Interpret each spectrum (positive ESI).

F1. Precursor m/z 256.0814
164.107 100
192.102 98
125.083 36
97.076 30
238.107 26
164.071 25 C9H10NO2+ (loss of C2H4O4)
136.112 20
210.112 19
84.044 17 C4H6NO+
109.064 16 C7H9O+
122.060 15 C7H8NO+
146.096 15
126.091 14 C7H12NO+
81.070 14 C6H9+
168.065 13 C8H10NO3+ (loss of C3H4O3)
110.060 12 C6H8NO+
85.028 11 C4H5O2+
210.160 9
Annotation: The ion is C11H14NO6+. This ion alone may not settle the call. RT = 154 s

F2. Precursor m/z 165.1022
123.091 100 C7H11N2+ (loss of C2H2O)
122.084 63 C7H10N2+•
165.102 43 C9H13N2O+ precursor
95.049 18 C6H7O+ (loss of C3H6N2)
118.963 14
100.952 11
136.099 11 C8H12N2+•
119.049 11 C8H7O+ (loss of CH6N2)
91.054 10 C7H7+ (loss of C2H6N2O)
123.044 9
121.076 7 C7H9N2+ (loss of C2H4O)
81.070 7 C6H9+ (loss of C3H4N2O)
82.065 6 C5H8N+ (loss of C4H5NO)
82.942 6
94.028 5 C5H4NO+ (loss of C4H9N)
79.054 5 C6H7+ (loss of C3H6N2O)
51.975 4
108.019 4
Annotation: Ion C9H13N2O+, likely [M+H]+ of C9H12N2O; structure open. Likely class: Diazines. RT = 154 s

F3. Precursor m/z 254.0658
222.040 100 C10H8NO5+ (loss of CH4O)
204.029 69 C10H6NO4+ (loss of CH6O2)
194.045 39 C9H8NO4+ (loss of C2H4O2)
124.076 37 C7H10NO+
148.039 28 C8H6NO2+
176.034 23 C9H6NO3+ (loss of C2H6O3)
166.050 23 C8H8NO3+ (loss of C3H4O3)
178.050 21 C9H8NO3+ (loss of C2H4O3)
120.044 18 C7H6NO+
85.028 16 C4H5O2+
123.068 15 C7H9NO+•
162.091 13
150.055 13 C8H8NO2+
208.097 13
105.033 9 C7H5O+
104.049 8 C7H6N+
122.060 8 C7H8NO+
160.076 7
Annotation: Ion C11H12NO6+, likely [M+H]+ of C11H11NO6; structure open. RT = 154 s

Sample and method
Organism: Amycolatopsis japonicum
Mass spectrometer: Orbitrap ID-X
Preparation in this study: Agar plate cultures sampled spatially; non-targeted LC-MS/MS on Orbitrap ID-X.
Setting: agar plate
Genotype: EDDS gene deletion mutant
Project: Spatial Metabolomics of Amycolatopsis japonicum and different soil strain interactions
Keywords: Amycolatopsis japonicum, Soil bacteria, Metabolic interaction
